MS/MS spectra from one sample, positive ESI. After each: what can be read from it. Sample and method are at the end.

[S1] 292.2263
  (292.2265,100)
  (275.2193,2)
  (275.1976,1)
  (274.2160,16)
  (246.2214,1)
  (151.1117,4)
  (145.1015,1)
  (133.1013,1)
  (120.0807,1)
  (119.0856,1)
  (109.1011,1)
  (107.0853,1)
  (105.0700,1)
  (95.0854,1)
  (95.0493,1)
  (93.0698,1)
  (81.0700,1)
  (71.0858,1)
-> Ion formula C18H30NO2+; adduct and structure open. Estimated probability 0.99. Retention 2.8 min.
Peak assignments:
  292.2265 = C18H30NO2+ (precursor)
  274.2160 = C18H28NO+ (loss of H2O)
  246.2214 = C17H28N+ (loss of CH2O2)
  151.1117 = C10H15O+ (loss of C8H15NO)
  145.1015 = C11H13+ (loss of C7H17NO2)
  133.1013 = C10H13+ (loss of C8H17NO2)
  120.0807 = C8H10N+ (loss of C10H20O2)
  119.0856 = C9H11+ (loss of C9H19NO2)
  109.1011 = C8H13+ (loss of C10H17NO2)
  107.0853 = C8H11+ (loss of C10H19NO2)
  105.0700 = C8H9+ (loss of C10H21NO2)
  95.0854 = C7H11+ (loss of C11H19NO2)
  95.0493 = C6H7O+ (loss of C12H23NO)
  93.0698 = C7H9+ (loss of C11H21NO2)
  81.0700 = C6H9+
  71.0858 = C5H11+

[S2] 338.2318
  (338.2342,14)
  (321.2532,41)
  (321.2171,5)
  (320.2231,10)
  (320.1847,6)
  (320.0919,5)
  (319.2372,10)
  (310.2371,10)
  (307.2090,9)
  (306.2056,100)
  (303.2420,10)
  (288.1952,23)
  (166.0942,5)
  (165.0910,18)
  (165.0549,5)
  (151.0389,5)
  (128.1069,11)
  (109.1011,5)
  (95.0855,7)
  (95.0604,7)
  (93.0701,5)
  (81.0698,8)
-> Ion formula C19H32NO4+; adduct and structure open. Estimated probability 0.95. Retention 2.8 min.
Peak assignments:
  338.2342 = C19H32NO4+ (precursor)
  320.2231 = C19H30NO3+ (loss of H2O)
  310.2371 = C18H32NO3+ (loss of CO)
  306.2056 = C18H28NO3+ (loss of CH4O)
  288.1952 = C18H26NO2+ (loss of CH6O2)
  165.0910 = C10H13O2+ (loss of C9H19NO2)
  165.0549 = C9H9O3+ (loss of C10H23NO)
  151.0389 = C8H7O3+ (loss of C11H25NO)
  128.1069 = C7H14NO+
  109.1011 = C8H13+
  95.0855 = C7H11+
  93.0701 = C7H9+
  81.0698 = C6H9+

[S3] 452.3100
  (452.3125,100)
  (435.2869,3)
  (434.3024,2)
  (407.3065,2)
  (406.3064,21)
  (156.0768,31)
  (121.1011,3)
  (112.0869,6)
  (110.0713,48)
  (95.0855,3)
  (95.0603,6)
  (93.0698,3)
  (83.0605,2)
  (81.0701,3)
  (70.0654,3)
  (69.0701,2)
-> Level 3: related to the [M+H-H2O]+ ion of His-CA, CC(CCC(=O)NC(Cc1c[nH]cn1)C(=O)O)C1CCC2C3C(O)CC4CC(O)CCC4(C)C3CC(O)C12C, with -C6H4 (-76.0313 Da). 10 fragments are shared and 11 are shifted. That gives C24H42N3O5+. Treat the relationship as a lead only. Retention 2.8 min.
Peak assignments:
  452.3125 = C24H42N3O5+ (precursor)
  156.0768 = C6H10N3O2+
  121.1011 = C9H13+
  112.0869 = C5H10N3+
  110.0713 = C5H8N3+
  95.0855 = C7H11+
  95.0603 = C5H7N2+
  93.0698 = C7H9+
  83.0605 = C4H7N2+
  81.0701 = C6H9+
  69.0701 = C5H9+

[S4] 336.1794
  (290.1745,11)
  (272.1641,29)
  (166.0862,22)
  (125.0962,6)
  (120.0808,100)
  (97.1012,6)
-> Level 3: related to the [M+H]+ ion of 3-hydroxynonanoyl phenylalanine, CCCCCCC(O)CC(=O)NC(Cc1ccccc1)C(=O)O, with +O -H2 (+13.9793 Da). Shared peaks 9, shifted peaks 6. Formula C18H25NO5, [M+H]+. The scaffold is a hypothesis. Retention 2.8 min.
Peak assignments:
  290.1745 = C17H24NO3+ (loss of CH2O2)
  272.1641 = C17H22NO2+ (loss of CH2O2 + H2O)
  166.0862 = C9H12NO2+ (loss of C9H14O3)
  125.0962 = C8H13O+
  120.0808 = C8H10N+
  97.1012 = C7H13+

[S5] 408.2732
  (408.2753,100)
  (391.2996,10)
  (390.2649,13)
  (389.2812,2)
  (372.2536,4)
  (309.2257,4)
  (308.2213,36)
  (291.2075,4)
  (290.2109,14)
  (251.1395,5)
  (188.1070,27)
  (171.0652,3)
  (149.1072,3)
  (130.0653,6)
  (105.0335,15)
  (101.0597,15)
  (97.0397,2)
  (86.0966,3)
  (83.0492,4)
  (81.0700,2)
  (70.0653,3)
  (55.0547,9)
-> Ion formula C23H38NO5+; adduct and structure open. Estimated probability 0.90. Retention 2.9 min.
Peak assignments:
  408.2753 = C23H38NO5+ (precursor)
  390.2649 = C23H36NO4+ (loss of H2O)
  372.2536 = C23H34NO3+ (loss of 2 H2O)
  308.2213 = C18H30NO3+ (loss of C5H8O2)
  290.2109 = C18H28NO2+ (loss of C5H10O3)
  188.1070 = C12H14NO+
  171.0652 = C8H11O4+
  130.0653 = C9H8N+
  105.0335 = C7H5O+
  101.0597 = C5H9O2+
  86.0966 = C5H12N+
  83.0492 = C5H7O+
  81.0700 = C6H9+
  70.0653 = C4H8N+
  55.0547 = C4H7+

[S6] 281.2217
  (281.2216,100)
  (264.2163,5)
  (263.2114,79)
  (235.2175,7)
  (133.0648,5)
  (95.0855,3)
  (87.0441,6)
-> Ion C16H29N2O2+, likely [M+H]+ of C16H28N2O2; structure open. Estimated probability 0.91. Retention 3.0 min.
Peak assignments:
  281.2216 = C16H29N2O2+ (precursor)
  263.2114 = C16H27N2O+ (loss of H2O)
  235.2175 = C15H27N2+ (loss of CH2O2)
  133.0648 = C9H9O+ (loss of C7H20N2O)
  95.0855 = C7H11+ (loss of C9H18N2O2)
  87.0441 = C4H7O2+ (loss of C12H22N2)

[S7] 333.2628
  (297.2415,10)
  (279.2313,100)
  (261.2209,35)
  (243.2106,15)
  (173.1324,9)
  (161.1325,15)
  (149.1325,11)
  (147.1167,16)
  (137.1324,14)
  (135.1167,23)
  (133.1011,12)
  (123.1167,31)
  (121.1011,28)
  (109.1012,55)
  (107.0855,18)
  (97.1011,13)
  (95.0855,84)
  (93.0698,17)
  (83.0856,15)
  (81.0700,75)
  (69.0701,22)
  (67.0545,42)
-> Ion C18H37O5+, likely [M+H]+ of C18H36O5; structure open. Likely class: Fatty Acyls. Estimated probability 0.97. Retention 3.0 min.
Candidates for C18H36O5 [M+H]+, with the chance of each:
  CCCCCC(O)C(O)CC(O)CCCCCCCCC(=O)O (in silico) (0.05)
  9,10,13-trihydroxystearic acid, CCCCCC(O)CCC(O)C(O)CCCCCCCC(=O)O (0.04)
  9,12,13-trihydroxyoctadecanoic acid, CCCCCC(O)C(O)CCC(O)CCCCCCCC(=O)O (in silico) (0.03)
  not listed (0.88)
Peak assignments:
  297.2415 = C18H33O3+ (loss of 2 H2O)
  279.2313 = C18H31O2+ (loss of 3 H2O)
  261.2209 = C18H29O+ (loss of H8O4)
  243.2106 = C18H27+ (loss of H10O5)
  173.1324 = C13H17+ (loss of C5H20O5)
  161.1325 = C12H17+ (loss of C6H20O5)
  149.1325 = C11H17+ (loss of C7H20O5)
  147.1167 = C11H15+ (loss of C7H22O5)
  137.1324 = C10H17+ (loss of C8H20O5)
  135.1167 = C10H15+ (loss of C8H22O5)
  133.1011 = C10H13+
  123.1167 = C9H15+
  121.1011 = C9H13+
  109.1012 = C8H13+
  107.0855 = C8H11+
  97.1011 = C7H13+
  95.0855 = C7H11+
  93.0698 = C7H9+
  83.0856 = C6H11+
  81.0700 = C6H9+
  69.0701 = C5H9+
  67.0545 = C5H7+

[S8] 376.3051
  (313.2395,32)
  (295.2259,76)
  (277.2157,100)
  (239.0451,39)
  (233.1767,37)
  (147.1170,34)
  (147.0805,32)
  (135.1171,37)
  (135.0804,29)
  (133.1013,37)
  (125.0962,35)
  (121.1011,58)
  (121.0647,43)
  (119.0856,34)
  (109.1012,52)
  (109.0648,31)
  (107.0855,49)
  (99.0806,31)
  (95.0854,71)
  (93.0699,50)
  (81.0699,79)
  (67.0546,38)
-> Ion formula C20H42NO5+; adduct and structure open. This ion alone may not settle the call. Estimated probability 0.96. Retention 3.1 min.
Peak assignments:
  295.2259 = C18H31O3+ (loss of C2H11NO2)
  277.2157 = C18H29O2+ (loss of C2H13NO3)
  147.1170 = C11H15+
  147.0805 = C10H11O+
  135.1171 = C10H15+
  135.0804 = C9H11O+
  133.1013 = C10H13+
  125.0962 = C8H13O+
  121.1011 = C9H13+
  121.0647 = C8H9O+
  119.0856 = C9H11+
  109.1012 = C8H13+
  109.0648 = C7H9O+
  107.0855 = C8H11+
  99.0806 = C6H11O+
  95.0854 = C7H11+
  93.0699 = C7H9+
  81.0699 = C6H9+
  67.0546 = C5H7+

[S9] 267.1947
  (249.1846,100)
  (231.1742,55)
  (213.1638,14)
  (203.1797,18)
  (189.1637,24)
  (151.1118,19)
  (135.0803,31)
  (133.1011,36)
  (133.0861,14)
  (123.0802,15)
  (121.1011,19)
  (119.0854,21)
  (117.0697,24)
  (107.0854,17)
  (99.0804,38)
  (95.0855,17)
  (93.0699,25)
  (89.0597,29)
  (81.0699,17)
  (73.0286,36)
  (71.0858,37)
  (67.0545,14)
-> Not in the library, but it fragments like FA 18:2;O offset by -30.0470 = -C2H6. 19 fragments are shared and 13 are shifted. Formula C16H26O3, [M+H]+. The link is tentative. Retention 3.1 min.
Peak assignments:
  249.1846 = C16H25O2+ (loss of H2O)
  231.1742 = C16H23O+ (loss of 2 H2O)
  213.1638 = C16H21+ (loss of 3 H2O)
  203.1797 = C15H23+ (loss of CH2O2 + H2O)
  151.1118 = C10H15O+ (loss of C6H12O2)
  135.0803 = C9H11O+ (loss of C7H16O2)
  133.1011 = C10H13+ (loss of C6H14O3)
  123.0802 = C8H11O+ (loss of C8H16O2)
  121.1011 = C9H13+ (loss of C7H14O3)
  119.0854 = C9H11+ (loss of C7H16O3)
  117.0697 = C9H9+ (loss of C7H18O3)
  107.0854 = C8H11+ (loss of C8H16O3)
  99.0804 = C6H11O+ (loss of C10H16O2)
  95.0855 = C7H11+ (loss of C9H16O3)
  93.0699 = C7H9+ (loss of C9H18O3)
  81.0699 = C6H9+ (loss of C10H18O3)
  71.0858 = C5H11+ (loss of C11H16O3)
  67.0545 = C5H7+

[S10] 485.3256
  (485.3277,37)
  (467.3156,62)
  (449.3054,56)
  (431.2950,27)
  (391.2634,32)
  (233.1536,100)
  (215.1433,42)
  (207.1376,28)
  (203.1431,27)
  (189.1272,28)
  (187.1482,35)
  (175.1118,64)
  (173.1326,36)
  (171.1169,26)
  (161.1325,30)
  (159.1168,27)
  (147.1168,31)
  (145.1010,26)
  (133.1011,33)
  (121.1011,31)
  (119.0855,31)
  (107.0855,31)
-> Ion formula C30H45O5+; adduct and structure open. Estimated probability 1.00. Retention 3.1 min.
Peak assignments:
  485.3277 = C30H45O5+ (precursor)
  467.3156 = C30H43O4+ (loss of H2O)
  449.3054 = C30H41O3+ (loss of 2 H2O)
  431.2950 = C30H39O2+ (loss of 3 H2O)
  391.2634 = C27H35O2+ (loss of C3H10O3)
  233.1536 = C15H21O2+
  215.1433 = C15H19O+
  207.1376 = C13H19O2+
  203.1431 = C14H19O+
  189.1272 = C13H17O+
  187.1482 = C14H19+
  175.1118 = C12H15O+
  173.1326 = C13H17+
  171.1169 = C13H15+
  161.1325 = C12H17+
  159.1168 = C12H15+
  147.1168 = C11H15+
  145.1010 = C11H13+
  133.1011 = C10H13+
  121.1011 = C9H13+
  119.0855 = C9H11+
  107.0855 = C8H11+

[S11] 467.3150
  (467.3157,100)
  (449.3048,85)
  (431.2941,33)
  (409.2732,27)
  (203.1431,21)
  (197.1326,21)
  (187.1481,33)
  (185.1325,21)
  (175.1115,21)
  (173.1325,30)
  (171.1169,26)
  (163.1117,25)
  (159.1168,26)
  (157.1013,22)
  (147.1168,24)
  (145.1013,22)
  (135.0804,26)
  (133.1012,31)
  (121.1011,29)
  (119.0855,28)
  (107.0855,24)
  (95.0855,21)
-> Ion formula C30H43O4+; adduct and structure open. Estimated probability 1.00. Co-elutes with S10, which gives this ion as a fragment: possibly formed in the source. Retention 3.2 min.
Peak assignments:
  467.3157 = C30H43O4+ (precursor)
  449.3048 = C30H41O3+ (loss of H2O)
  431.2941 = C30H39O2+ (loss of 2 H2O)
  409.2732 = C27H37O3+ (loss of C3H6O)
  203.1431 = C14H19O+
  197.1326 = C15H17+
  187.1481 = C14H19+
  185.1325 = C14H17+
  175.1115 = C12H15O+
  173.1325 = C13H17+
  171.1169 = C13H15+
  163.1117 = C11H15O+
  159.1168 = C12H15+
  157.1013 = C12H13+
  147.1168 = C11H15+
  145.1013 = C11H13+
  135.0804 = C9H11O+
  133.1012 = C10H13+
  121.1011 = C9H13+
  119.0855 = C9H11+
  107.0855 = C8H11+
  95.0855 = C7H11+

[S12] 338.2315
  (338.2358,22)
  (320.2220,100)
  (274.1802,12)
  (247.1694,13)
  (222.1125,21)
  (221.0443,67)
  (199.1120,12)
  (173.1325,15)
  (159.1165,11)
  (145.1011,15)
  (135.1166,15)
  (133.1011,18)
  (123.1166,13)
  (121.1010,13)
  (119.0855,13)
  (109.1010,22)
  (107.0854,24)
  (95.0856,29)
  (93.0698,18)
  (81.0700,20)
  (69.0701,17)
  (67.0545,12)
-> Ion formula C19H32NO4+; adduct and structure open. Estimated probability 0.98. Retention 3.2 min.
Peak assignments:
  338.2358 = C19H32NO4+ (precursor)
  320.2220 = C19H30NO3+ (loss of H2O)
  274.1802 = C17H24NO2+ (loss of C2H8O2)
  247.1694 = C16H23O2+ (loss of C3H9NO2)
  222.1125 = C12H16NO3+ (loss of C7H16O)
  173.1325 = C13H17+ (loss of C6H15NO4)
  159.1165 = C12H15+ (loss of C7H17NO4)
  145.1011 = C11H13+ (loss of C8H19NO4)
  135.1166 = C10H15+
  133.1011 = C10H13+
  123.1166 = C9H15+
  121.1010 = C9H13+
  119.0855 = C9H11+
  109.1010 = C8H13+
  107.0854 = C8H11+
  95.0856 = C7H11+
  93.0698 = C7H9+
  81.0700 = C6H9+
  69.0701 = C5H9+
  67.0545 = C5H7+

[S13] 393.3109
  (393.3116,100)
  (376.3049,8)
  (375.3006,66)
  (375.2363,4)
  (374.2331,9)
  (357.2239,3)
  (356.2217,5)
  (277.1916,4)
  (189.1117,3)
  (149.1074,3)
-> Ion formula C23H41N2O3+; adduct and structure open. Estimated probability 0.99. Retention 3.3 min.
Peak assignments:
  393.3116 = C23H41N2O3+ (precursor)
  375.3006 = C23H39N2O2+ (loss of H2O)
  277.1916 = C16H25N2O2+ (loss of C7H16O)
  149.1074 = C9H13N2+

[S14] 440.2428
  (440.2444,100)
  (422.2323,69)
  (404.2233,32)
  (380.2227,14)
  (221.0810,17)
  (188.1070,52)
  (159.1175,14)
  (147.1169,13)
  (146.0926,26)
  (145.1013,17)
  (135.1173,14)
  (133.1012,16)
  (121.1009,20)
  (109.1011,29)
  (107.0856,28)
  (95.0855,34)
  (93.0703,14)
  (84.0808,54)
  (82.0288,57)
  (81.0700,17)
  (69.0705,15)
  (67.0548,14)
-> Best ion formula, uncertain: C26H34NO5+. Estimated probability 0.78. Retention 3.3 min.
Peak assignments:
  440.2444 = C26H34NO5+ (precursor)
  422.2323 = C26H32NO4+ (loss of H2O)
  404.2233 = C26H30NO3+ (loss of 2 H2O)
  380.2227 = C24H30NO3+ (loss of C2H4O2)
  221.0810 = C12H13O4+
  188.1070 = C12H14NO+
  159.1175 = C12H15+
  147.1169 = C11H15+
  145.1013 = C11H13+
  135.1173 = C10H15+
  133.1012 = C10H13+
  121.1009 = C9H13+
  109.1011 = C8H13+
  107.0856 = C8H11+
  95.0855 = C7H11+
  93.0703 = C7H9+
  84.0808 = C5H10N+
  82.0288 = C4H4NO+
  81.0700 = C6H9+
  69.0705 = C5H9+
  67.0548 = C5H7+

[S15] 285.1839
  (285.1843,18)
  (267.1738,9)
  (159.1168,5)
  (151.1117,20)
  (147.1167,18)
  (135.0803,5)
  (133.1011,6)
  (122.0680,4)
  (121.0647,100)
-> [M+H]+ of Androsta-1,4-Dien-3,17-Dione (C19H24O2); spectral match. CC12C=CC(=O)C=C1CCC1C2CCC2(C)C(=O)CCC12. (Lipids and lipid-like molecules / Steroids and steroid derivatives). Retention 3.3 min.
Peak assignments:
  285.1843 = C19H25O2+ (precursor)
  267.1738 = C19H23O+ (loss of H2O)
  159.1168 = C12H15+ (loss of C7H10O2)
  151.1117 = C10H15O+ (loss of C9H10O)
  147.1167 = C11H15+ (loss of C8H10O2)
  135.0803 = C9H11O+ (loss of C10H14O)
  133.1011 = C10H13+ (loss of C9H12O2)
  121.0647 = C8H9O+ (loss of C11H16O)

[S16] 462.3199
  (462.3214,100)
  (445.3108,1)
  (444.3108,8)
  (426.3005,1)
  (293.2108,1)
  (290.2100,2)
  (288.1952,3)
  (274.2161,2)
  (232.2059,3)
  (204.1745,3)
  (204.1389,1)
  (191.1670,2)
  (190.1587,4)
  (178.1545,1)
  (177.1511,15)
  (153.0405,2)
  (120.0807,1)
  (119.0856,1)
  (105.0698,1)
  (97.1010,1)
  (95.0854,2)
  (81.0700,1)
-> Best ion formula, uncertain: C27H44NO5+. Estimated probability 0.83. Retention 3.4 min.
Peak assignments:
  462.3214 = C27H44NO5+ (precursor)
  444.3108 = C27H42NO4+ (loss of H2O)
  426.3005 = C27H40NO3+ (loss of 2 H2O)
  293.2108 = C18H29O3+ (loss of C9H15NO2)
  290.2100 = C18H28NO2+ (loss of C9H16O3)
  288.1952 = C18H26NO2+ (loss of C9H18O3)
  274.2161 = C18H28NO+ (loss of C9H16O4)
  232.2059 = C16H26N+
  204.1745 = C14H22N+
  204.1389 = C13H18NO+
  191.1670 = C13H21N+•
  190.1587 = C13H20N+
  177.1511 = C12H19N+•
  120.0807 = C8H10N+
  119.0856 = C9H11+
  105.0698 = C8H9+
  97.1010 = C7H13+
  95.0854 = C7H11+
  81.0700 = C6H9+

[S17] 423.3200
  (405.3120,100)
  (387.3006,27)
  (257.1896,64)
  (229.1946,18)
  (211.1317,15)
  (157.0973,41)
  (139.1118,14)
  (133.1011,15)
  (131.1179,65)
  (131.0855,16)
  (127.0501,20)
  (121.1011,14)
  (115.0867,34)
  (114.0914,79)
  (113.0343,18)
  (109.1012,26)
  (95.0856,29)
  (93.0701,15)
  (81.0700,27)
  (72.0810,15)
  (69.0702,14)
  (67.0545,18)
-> Ion C24H43N2O4+, likely [M+H]+ of C24H42N2O4; structure open. Estimated probability 0.87. Retention 3.4 min.
Peak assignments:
  405.3120 = C24H41N2O3+ (loss of H2O)
  387.3006 = C24H39N2O2+ (loss of 2 H2O)
  229.1946 = C17H25+ (loss of C7H18N2O4)
  211.1317 = C12H19O3+
  157.0973 = C7H13N2O2+
  139.1118 = C9H15O+
  133.1011 = C10H13+
  131.1179 = C6H15N2O+
  131.0855 = C10H11+
  127.0501 = C5H7N2O2+
  121.1011 = C9H13+
  115.0867 = C5H11N2O+
  114.0914 = C6H12NO+
  113.0343 = C4H5N2O2+
  109.1012 = C8H13+
  95.0856 = C7H11+
  93.0701 = C7H9+
  81.0700 = C6H9+
  72.0810 = C4H10N+
  69.0702 = C5H9+
  67.0545 = C5H7+

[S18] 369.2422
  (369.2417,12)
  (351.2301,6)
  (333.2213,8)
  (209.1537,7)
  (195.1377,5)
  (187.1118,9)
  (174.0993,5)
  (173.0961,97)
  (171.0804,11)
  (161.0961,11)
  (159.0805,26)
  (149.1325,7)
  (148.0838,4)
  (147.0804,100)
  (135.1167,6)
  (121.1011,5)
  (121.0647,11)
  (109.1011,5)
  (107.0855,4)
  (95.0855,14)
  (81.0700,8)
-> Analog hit: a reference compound | CC(CCCO)C1CCC2C3C(O)CC4=CC(=O)C=CC4(C)C3CCC12C | [M+H-H2O]+ | delta +13.9793 | +O -H2. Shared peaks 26, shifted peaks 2. Ion formula C24H33O3+. Likely change: CH2 oxidized to a carbonyl. The link is tentative. Retention 3.4 min.
Peak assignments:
  369.2417 = C24H33O3+ (precursor)
  187.1118 = C13H15O+ (loss of C11H18O2)
  173.0961 = C12H13O+ (loss of C12H20O2)
  171.0804 = C12H11O+ (loss of C12H22O2)
  161.0961 = C11H13O+
  159.0805 = C11H11O+
  149.1325 = C11H17+
  147.0804 = C10H11O+
  135.1167 = C10H15+
  121.1011 = C9H13+
  121.0647 = C8H9O+
  109.1011 = C8H13+
  107.0855 = C8H11+
  95.0855 = C7H11+

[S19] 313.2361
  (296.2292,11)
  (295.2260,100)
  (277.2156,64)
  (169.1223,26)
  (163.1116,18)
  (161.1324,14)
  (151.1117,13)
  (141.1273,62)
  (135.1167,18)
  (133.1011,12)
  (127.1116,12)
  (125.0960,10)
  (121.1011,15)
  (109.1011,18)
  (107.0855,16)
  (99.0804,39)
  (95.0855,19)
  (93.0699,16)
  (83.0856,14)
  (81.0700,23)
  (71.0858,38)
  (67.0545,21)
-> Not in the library, but it fragments like FA 18:2;O offset by +15.9949 = +O. (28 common, 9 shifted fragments) So [M+H]+ of C18H32O4. Probably an extra oxygen (hydroxylated or oxidized form); the site is not known. The formula is firmer than the structure. Retention 3.4 min.
Peak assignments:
  295.2260 = C18H31O3+ (loss of H2O)
  277.2156 = C18H29O2+ (loss of 2 H2O)
  169.1223 = C10H17O2+ (loss of C8H16O2)
  163.1116 = C11H15O+ (loss of C7H18O3)
  161.1324 = C12H17+ (loss of C6H16O4)
  151.1117 = C10H15O+ (loss of C8H18O3)
  135.1167 = C10H15+ (loss of C8H18O4)
  133.1011 = C10H13+ (loss of C8H20O4)
  127.1116 = C8H15O+ (loss of C10H18O3)
  125.0960 = C8H13O+ (loss of C10H20O3)
  121.1011 = C9H13+ (loss of C9H20O4)
  109.1011 = C8H13+
  107.0855 = C8H11+
  99.0804 = C6H11O+
  95.0855 = C7H11+
  93.0699 = C7H9+
  83.0856 = C6H11+
  81.0700 = C6H9+
  71.0858 = C5H11+
  67.0545 = C5H7+

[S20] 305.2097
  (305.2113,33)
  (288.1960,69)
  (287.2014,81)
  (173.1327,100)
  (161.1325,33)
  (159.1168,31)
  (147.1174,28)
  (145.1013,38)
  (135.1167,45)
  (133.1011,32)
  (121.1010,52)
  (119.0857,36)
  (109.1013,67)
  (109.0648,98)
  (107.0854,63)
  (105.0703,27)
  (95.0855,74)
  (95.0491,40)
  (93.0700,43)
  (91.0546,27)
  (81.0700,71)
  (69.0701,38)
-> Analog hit: Androsterone | CC12CCC3C(CCC4CC(O)CCC43C)C1CCC2=O | [M+H-H2O]+ | delta +31.9898 | +O2. 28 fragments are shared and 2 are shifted. Ion formula C19H29O3+. The formula is firmer than the structure. Retention 3.4 min.
Peak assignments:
  305.2113 = C19H29O3+ (precursor)
  287.2014 = C19H27O2+ (loss of H2O)
  173.1327 = C13H17+ (loss of C6H12O3)
  161.1325 = C12H17+ (loss of C7H12O3)
  159.1168 = C12H15+ (loss of C7H14O3)
  147.1174 = C11H15+ (loss of C8H14O3)
  145.1013 = C11H13+ (loss of C8H16O3)
  135.1167 = C10H15+ (loss of C9H14O3)
  133.1011 = C10H13+ (loss of C9H16O3)
  121.1010 = C9H13+ (loss of C10H16O3)
  119.0857 = C9H11+ (loss of C10H18O3)
  109.1013 = C8H13+ (loss of C11H16O3)
  109.0648 = C7H9O+ (loss of C12H20O2)
  107.0854 = C8H11+ (loss of C11H18O3)
  105.0703 = C8H9+
  95.0855 = C7H11+
  93.0700 = C7H9+
  91.0546 = C7H7+
  81.0700 = C6H9+
  69.0701 = C5H9+

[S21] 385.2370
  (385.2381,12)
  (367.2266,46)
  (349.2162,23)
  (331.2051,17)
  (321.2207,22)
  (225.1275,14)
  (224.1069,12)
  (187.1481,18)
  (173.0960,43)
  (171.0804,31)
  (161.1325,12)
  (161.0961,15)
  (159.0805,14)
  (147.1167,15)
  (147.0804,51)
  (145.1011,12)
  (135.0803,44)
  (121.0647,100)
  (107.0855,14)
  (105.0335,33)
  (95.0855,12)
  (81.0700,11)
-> Level 3: related to the [M+H-H2O]+ ion of prednisolone, CC12C=CC(=O)C=C1CCC1C2C(O)CC2(C)C1CCC2(O)C(=O)CO, with +C3H6 (+42.0470 Da). (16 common, 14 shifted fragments) Ion formula C24H33O4+. Treat the relationship as a lead only. Retention 3.4 min.
Peak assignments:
  385.2381 = C24H33O4+ (precursor)
  367.2266 = C24H31O3+ (loss of H2O)
  349.2162 = C24H29O2+ (loss of 2 H2O)
  331.2051 = C24H27O+ (loss of 3 H2O)
  321.2207 = C23H29O+ (loss of CH2O2 + H2O)
  225.1275 = C16H17O+ (loss of C8H16O3)
  187.1481 = C14H19+ (loss of C10H14O4)
  173.0960 = C12H13O+
  171.0804 = C12H11O+
  161.1325 = C12H17+
  161.0961 = C11H13O+
  159.0805 = C11H11O+
  147.1167 = C11H15+
  147.0804 = C10H11O+
  145.1011 = C11H13+
  135.0803 = C9H11O+
  121.0647 = C8H9O+
  107.0855 = C8H11+
  95.0855 = C7H11+
  81.0700 = C6H9+

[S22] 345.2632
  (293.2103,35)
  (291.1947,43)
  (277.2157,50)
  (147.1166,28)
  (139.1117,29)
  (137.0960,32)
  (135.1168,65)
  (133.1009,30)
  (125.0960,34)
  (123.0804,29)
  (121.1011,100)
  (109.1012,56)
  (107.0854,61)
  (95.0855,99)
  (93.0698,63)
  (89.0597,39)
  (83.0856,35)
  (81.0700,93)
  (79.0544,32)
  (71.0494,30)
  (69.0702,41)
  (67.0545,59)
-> Ion C19H37O5+, likely [M+H]+ of C19H36O5; structure open. Likely class: Fatty Acyls. Estimated probability 0.96. Retention 3.4 min.
Peak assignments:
  293.2103 = C18H29O3+ (loss of CH8O2)
  277.2157 = C18H29O2+ (loss of CH8O3)
  147.1166 = C11H15+ (loss of C8H22O5)
  139.1117 = C9H15O+
  137.0960 = C9H13O+
  135.1168 = C10H15+
  133.1009 = C10H13+
  125.0960 = C8H13O+
  123.0804 = C8H11O+
  121.1011 = C9H13+
  109.1012 = C8H13+
  107.0854 = C8H11+
  95.0855 = C7H11+
  93.0698 = C7H9+
  83.0856 = C6H11+
  81.0700 = C6H9+
  79.0544 = C6H7+
  71.0494 = C4H7O+
  69.0702 = C5H9+
  67.0545 = C5H7+

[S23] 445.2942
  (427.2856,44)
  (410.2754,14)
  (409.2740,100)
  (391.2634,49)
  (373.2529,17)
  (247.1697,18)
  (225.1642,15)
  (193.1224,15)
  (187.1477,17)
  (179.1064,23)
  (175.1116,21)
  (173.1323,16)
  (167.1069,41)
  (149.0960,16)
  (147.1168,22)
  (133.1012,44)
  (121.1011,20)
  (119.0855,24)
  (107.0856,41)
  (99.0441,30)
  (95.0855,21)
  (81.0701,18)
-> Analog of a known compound (CC(CCC(=O)O)C1CCC2C3CC(=O)C4CC(=O)CCC4(C)C3CCC12C); mass difference +56.0262, +C3H4O. (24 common, 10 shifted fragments) Likely C27H40O5, observed as [M+H]+. Treat the relationship as a lead only. Retention 3.6 min.
Peak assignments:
  427.2856 = C27H39O4+ (loss of H2O)
  409.2740 = C27H37O3+ (loss of 2 H2O)
  391.2634 = C27H35O2+ (loss of 3 H2O)
  225.1642 = C17H21+
  193.1224 = C12H17O2+
  187.1477 = C14H19+
  179.1064 = C11H15O2+
  175.1116 = C12H15O+
  173.1323 = C13H17+
  149.0960 = C10H13O+
  147.1168 = C11H15+
  133.1012 = C10H13+
  121.1011 = C9H13+
  119.0855 = C9H11+
  107.0856 = C8H11+
  95.0855 = C7H11+

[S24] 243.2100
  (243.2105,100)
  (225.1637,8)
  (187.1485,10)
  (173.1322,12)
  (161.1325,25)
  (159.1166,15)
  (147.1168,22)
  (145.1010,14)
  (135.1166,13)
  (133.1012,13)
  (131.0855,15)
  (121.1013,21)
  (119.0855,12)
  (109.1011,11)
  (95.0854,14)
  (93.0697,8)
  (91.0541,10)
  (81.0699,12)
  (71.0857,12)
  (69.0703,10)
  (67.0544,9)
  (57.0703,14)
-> Ion formula C18H27+; adduct and structure open. Estimated probability 1.00. Retention 3.7 min.
Peak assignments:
  243.2105 = C18H27+ (precursor)
  187.1485 = C14H19+ (loss of C4H8)
  173.1322 = C13H17+ (loss of C5H10)
  161.1325 = C12H17+ (loss of C6H10)
  159.1166 = C12H15+ (loss of C6H12)
  147.1168 = C11H15+ (loss of C7H12)
  145.1010 = C11H13+ (loss of C7H14)
  135.1166 = C10H15+ (loss of C8H12)
  133.1012 = C10H13+ (loss of C8H14)
  131.0855 = C10H11+ (loss of C8H16)
  121.1013 = C9H13+ (loss of C9H14)
  119.0855 = C9H11+ (loss of C9H16)
  109.1011 = C8H13+ (loss of C10H14)
  95.0854 = C7H11+ (loss of C11H16)
  93.0697 = C7H9+ (loss of C11H18)
  91.0541 = C7H7+ (loss of C11H20)
  81.0699 = C6H9+ (loss of C12H18)
  71.0857 = C5H11+ (loss of C13H16)
  69.0703 = C5H9+ (loss of C13H18)
  67.0544 = C5H7+ (loss of C13H20)
  57.0703 = C4H9+ (loss of C14H18)

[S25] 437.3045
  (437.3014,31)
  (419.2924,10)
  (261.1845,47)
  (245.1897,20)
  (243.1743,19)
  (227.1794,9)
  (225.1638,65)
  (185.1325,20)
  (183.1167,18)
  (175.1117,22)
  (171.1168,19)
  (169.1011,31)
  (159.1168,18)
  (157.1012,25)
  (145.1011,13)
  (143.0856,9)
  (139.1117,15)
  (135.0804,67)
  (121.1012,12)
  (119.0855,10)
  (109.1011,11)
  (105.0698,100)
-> Ion formula C29H41O3+; adduct and structure open. Estimated probability 0.99. Retention 3.7 min.
Peak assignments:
  437.3014 = C29H41O3+ (precursor)
  419.2924 = C29H39O2+ (loss of H2O)
  261.1845 = C17H25O2+ (loss of C12H16O)
  245.1897 = C17H25O+ (loss of C12H16O2)
  243.1743 = C17H23O+ (loss of C12H18O2)
  227.1794 = C17H23+
  225.1638 = C17H21+
  185.1325 = C14H17+
  183.1167 = C14H15+
  175.1117 = C12H15O+
  171.1168 = C13H15+
  169.1011 = C13H13+
  159.1168 = C12H15+
  157.1012 = C12H13+
  145.1011 = C11H13+
  143.0856 = C11H11+
  139.1117 = C9H15O+
  135.0804 = C9H11O+
  121.1012 = C9H13+
  119.0855 = C9H11+
  109.1011 = C8H13+
  105.0698 = C8H9+

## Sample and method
Source given for the study: environmental samples
Instrument: Q Exactive
Preparation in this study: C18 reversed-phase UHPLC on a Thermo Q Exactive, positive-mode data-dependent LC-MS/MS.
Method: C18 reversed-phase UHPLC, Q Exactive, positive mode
Project: EMP 500 Metabolomics
Repository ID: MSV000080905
